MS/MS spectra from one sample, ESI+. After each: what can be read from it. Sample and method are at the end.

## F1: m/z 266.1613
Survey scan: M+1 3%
(72.0188 28)  (81.0456 40)[C4H5N2+ loss of C8H15N3O2]  (81.9464 36)  (81.9512 28)  (82.0534 73)  (83.0611 102)[C4H7N2+ loss of C8H13N3O2]  (84.0814 211)[C5H10N+ loss of C7H10N4O2]  (93.0452 44)[C5H5N2+ loss of C7H15N3O2]  (110.0717 770)[C5H8N3+ loss of C7H12N2O2]  (129.1024 367)[C6H13N2O+ loss of C6H7N3O]  (138.0668 33)[C6H8N3O+ loss of C6H12N2O]  (248.1495 129)  (249.1352 319)[C12H17N4O2+ loss of NH3]  (266.1613 1000)[precursor]
Annotation?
Ion C12H20N5O2+, likely [M+H]+ of C12H19N5O2; structure open. Class: Carboxylic acids and derivatives. (p = 0.73). It comes off at 18.4 min.
Possible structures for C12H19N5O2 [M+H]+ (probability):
  0.15 NCCCCC1NC(=O)C(Cc2cnc[nH]2)NC1=O (in silico)
  0.85 none of these

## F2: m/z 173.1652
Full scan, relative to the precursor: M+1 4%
(57.0707 161)[C4H9+ loss of C5H12N2O]  (72.0816 380)[C4H10N+ loss of C5H11NO]  (85.0658 33)  (86.0971 64)[C5H12N+ loss of C4H9NO]  (156.1384 1000)[C9H18NO+ loss of NH3]  (173.1651 542)[precursor]
Identity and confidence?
Ion C9H21N2O+, likely [M+H]+ of C9H20N2O; structure open. Class: Carboximidic acids and derivatives. (p = 0.97). It comes off at 12.4 min.

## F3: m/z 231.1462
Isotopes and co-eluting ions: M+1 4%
(70.0660 283)[C4H8N+ loss of C5H11N3O3]  (71.0501 38)[C4H7O+ loss of C5H12N4O2]  (72.0815 42)[C4H10N+ loss of C5H9N3O3]  (112.0877 40)[C5H10N3+ loss of C4H9NO3]  (113.0715 29)[C5H9N2O+ loss of C4H10N2O2]  (115.0866 41)[C5H11N2O+ loss of C4H8N2O2]  (116.0714 29)[C5H10NO2+ loss of C4H9N3O]  (158.0928 53)[C6H12N3O2+ loss of C3H7NO]  (171.1134 71)[C8H15N2O2+ loss of CH4N2O]  (172.0969 161)[C8H14NO3+ loss of CH5N3]  (175.1193 62)[C6H15N4O2+ loss of C3H4O]  (213.1348 28)[C9H17N4O2+ loss of H2O]  (214.1190 147)[C9H16N3O3+ loss of NH3]  (231.1455 1000)[precursor]
Which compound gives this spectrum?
Ion C9H19N4O3+, likely [M+H]+ of C9H18N4O3; structure open. (p = 0.94). It comes off at 10.0 min.

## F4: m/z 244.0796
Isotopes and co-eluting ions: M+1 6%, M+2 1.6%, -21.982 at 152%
(70.0660 342)[C4H8N+ loss of C4H7NaO6]  (75.9100 11)  (77.9414 11)  (84.0452 52)[C4H6NO+ loss of C4H9NaO5]  (95.0810 13)  (107.8777 11)  (130.0496 15)[C5H8NO3+ loss of C3H7NaO3]  (147.0765 165)  (209.0564 15)  (226.0684 129)[C8H13NNaO5+ loss of H2O]  (227.0655 11)  (227.1040 31)  (244.0797 1000)[precursor]
What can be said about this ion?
Ion C8H15NNaO6+, likely [M+Na]+ of C8H15NO6; structure open. Another ion of the same compound would help confirm this. (p = 0.93). It comes off at 9.8 min.

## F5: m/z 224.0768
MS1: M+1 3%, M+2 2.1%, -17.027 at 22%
(68.9982 264)[C3HO2+ loss of C4H13NO5]  (73.0657 66)[C4H9O+ loss of C3H5NO6]  (77.9426 62)  (111.0083 284)[C5H3O3+ loss of C2H11NO4]  (129.0188 215)[C5H5O4+ loss of C2H9NO3]  (139.0033 188)  (143.0339 653)[C6H7O4+ loss of CH7NO3]  (147.0287 144)[C5H7O5+ loss of C2H7NO2]  (157.0133 334)[C6H5O5+ loss of CH9NO2]  (161.0449 233)[C6H9O5+ loss of CH5NO2]  (171.0289 1000)[C7H7O5+ loss of 2 H2O + NH3]  (189.0391 474)[C7H9O6+ loss of H2O + NH3]  (206.1027 65)  (207.0501 98)[C7H11O7+ loss of NH3]
Annotation?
Ion C7H14NO7+, likely [M+NH4]+ of C7H10O7; structure open. Class: Carboxylic acids and derivatives. (p = 0.96). It comes off at 10.5 min.

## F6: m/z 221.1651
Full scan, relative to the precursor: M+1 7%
(69.0706 37)[C5H9+ loss of C8H12N2O]  (86.0972 485)[C5H12N+ loss of C8H9NO]  (91.0548 367)[C7H7+ loss of C6H14N2O]  (103.1236 17)  (120.0811 20)[C8H10N+ loss of C5H11NO]  (204.1386 326)[C13H18NO+ loss of NH3]  (221.1651 1000)[precursor]
Identity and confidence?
Ion C13H21N2O+, likely [M+H]+ of C13H20N2O; structure open. (p = 0.97). It comes off at 12.3 min.
Possible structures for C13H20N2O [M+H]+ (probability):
  0.23 N-(5-aminopentyl)-2-phenylacetamide, NCCCCCNC(=O)Cc1ccccc1 (in silico)
  0.77 none of these

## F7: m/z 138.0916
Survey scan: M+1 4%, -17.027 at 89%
(77.9370 40)  (86.1035 46)  (93.0707 82)[C7H9+ loss of CH3NO]  (107.8734 40)  (121.0652 1000)[C8H9O+ loss of NH3]  (131.8758 42)
Best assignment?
The ion is C8H12NO+. (p = 0.99). It comes off at 17.7 min.

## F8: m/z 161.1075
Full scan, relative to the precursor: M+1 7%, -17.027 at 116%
(117.0702 63)[C9H9+ loss of CH4N2]  (143.0729 52)  (144.0809 1000)[C10H10N+ loss of NH3]
Which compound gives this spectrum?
Ion C10H13N2+, likely [M+H]+ of C10H12N2; structure open. (p = 0.97). It comes off at 22.5 min.
Possible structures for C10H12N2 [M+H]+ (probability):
  0.20 Tryptamine, NCCc1c[nH]c2ccccc12
  0.80 none of these

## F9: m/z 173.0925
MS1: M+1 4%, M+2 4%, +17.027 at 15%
(70.0660 1000)[C4H8N+ loss of C3H5NO3]  (116.0709 337)[C5H10NO2+ loss of C2H3NO]  (117.0666 63)[C4H9N2O2+ loss of C3H4O]  (145.0612 36)  (173.0925 423)[precursor]
What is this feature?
[M+H]+ of C7H12N2O3: Glycyl-L-proline, NCC(=O)N1CCCC1C(=O)O, or an isomer much like it. (p = 0.94). It comes off at 9.8 min.
Possible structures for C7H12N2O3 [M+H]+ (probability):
  0.94 Glycyl-L-proline, NCC(=O)N1CCCC1C(=O)O
  0.06 none of these

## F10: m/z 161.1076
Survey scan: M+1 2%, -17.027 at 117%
(117.0703 67)[C9H9+ loss of CH4N2]  (143.0734 46)  (144.0809 1000)[C10H10N+ loss of NH3]
Annotation?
Ion C10H13N2+, likely [M+H]+ of C10H12N2; structure open. (p = 0.96). It comes off at 21.2 min.
Possible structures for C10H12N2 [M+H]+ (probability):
  0.20 Tryptamine, NCCc1c[nH]c2ccccc12
  0.80 none of these

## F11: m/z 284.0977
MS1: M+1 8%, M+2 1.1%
(57.0345 137)[C3H5O+]  (68.9980 139)[C3HO2+]  (75.0449 109)[C3H7O2+]  (93.0553 159)[C3H9O3+ loss of C6H9NO6]  (110.0716 55)  (111.0080 56)[C5H3O3+ loss of C4H15NO6]  (129.0185 120)[C5H5O4+ loss of C4H13NO5]  (157.0139 50)[C6H5O5+ loss of C3H13NO4]  (203.0554 203)[C8H11O6+ loss of CH7NO3]  (231.0499 225)[C9H11O7+ loss of 2 H2O + NH3]  (249.0607 1000)[C9H13O8+ loss of H2O + NH3]
What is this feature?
Ion C9H18NO9+, likely [M+NH4]+ of C9H14O9; structure open. Class: Carboxylic acids and derivatives. (p = 0.99). It comes off at 12.4 min.
Possible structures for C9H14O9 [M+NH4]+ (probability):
  0.31 Monoglyceride, O=C(O)CC(O)(CC(=O)OCC(O)CO)C(=O)O
  0.06 O=C(O)CC(O)(CC(=O)OC(CO)CO)C(=O)O
  0.05 3-(2,3-dihydroxypropoxycarbonyl)-3-hydroxypentanedioic acid, O=C(O)CC(O)(CC(=O)O)C(=O)OCC(O)CO
  0.58 none of these

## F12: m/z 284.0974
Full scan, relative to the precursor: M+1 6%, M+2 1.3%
(57.0344 142)[C3H5O+]  (68.9980 163)[C3HO2+]  (75.0449 131)[C3H7O2+]  (93.0553 240)[C3H9O3+ loss of C6H9NO6]  (111.0081 81)[C5H3O3+ loss of C4H15NO6]  (129.0185 97)[C5H5O4+ loss of C4H13NO5]  (139.0028 54)  (147.0287 37)  (157.0137 41)[C6H5O5+ loss of C3H13NO4]  (185.0445 47)[C8H9O5+ loss of CH9NO4]  (203.0552 212)[C8H11O6+ loss of CH7NO3]  (231.0502 290)[C9H11O7+ loss of 2 H2O + NH3]  (249.0608 1000)[C9H13O8+ loss of H2O + NH3]
Annotation?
Ion C9H18NO9+, likely [M+NH4]+ of C9H14O9; structure open. (p = 1.00). It comes off at 11.9 min.
Possible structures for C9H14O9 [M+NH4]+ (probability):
  0.31 Monoglyceride, O=C(O)CC(O)(CC(=O)OCC(O)CO)C(=O)O
  0.06 O=C(O)CC(O)(CC(=O)OC(CO)CO)C(=O)O
  0.05 3-(2,3-dihydroxypropoxycarbonyl)-3-hydroxypentanedioic acid, O=C(O)CC(O)(CC(=O)O)C(=O)OCC(O)CO
  0.58 none of these

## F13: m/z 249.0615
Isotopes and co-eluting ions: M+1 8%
(57.0344 319)[C3H5O+ loss of C6H8O7]  (68.9979 505)[C3HO2+ loss of C6H12O6]  (75.0449 407)[C3H7O2+ loss of C6H6O6]  (111.0081 227)[C5H3O3+ loss of C4H10O5]  (113.0237 92)[C5H5O3+ loss of C4H8O5]  (129.0185 203)[C5H5O4+ loss of C4H8O4]  (139.0027 318)  (143.0340 64)[C6H7O4+ loss of C3H6O4]  (157.0133 323)[C6H5O5+ loss of C3H8O3]  (185.0444 90)[C8H9O5+ loss of CH2O2 + H2O]  (187.0606 43)[C8H11O5+ loss of CH2O3]  (203.0552 258)[C8H11O6+ loss of CH2O2]  (231.0502 1000)[C9H11O7+ loss of H2O]  (249.0607 208)[precursor]
Best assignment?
Ion C9H13O8+, likely [M+H]+ of C9H12O8; structure open. (p = 0.78). It comes off at 12.0 min.
Possible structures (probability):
  0.31 O=C(O)CC(O)(CC(=O)OCC1CO1)C(=O)O as [M+H]+
  0.05 Monoglyceride, O=C(O)CC(O)(CC(=O)OCC(O)CO)C(=O)O as [M+H-H2O]+
  0.03 O=C1CC(O)(C(=O)O)CC(=O)OC(CO)CO1 as [M+H]+ (in silico)
  0.61 none of these

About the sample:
Species: Homo sapiens
Mass spectrometer: Thermo Q Exactive HF hybrid Orbitrap
This injection: material: feces; clinical group: not peanut allergic (tolerant); time: infancy; allergic infant: Tolerant infant; chromatography: HILIC; SeQuant ZIC-pHILIC (150 x 2.1 mm,5um)
Data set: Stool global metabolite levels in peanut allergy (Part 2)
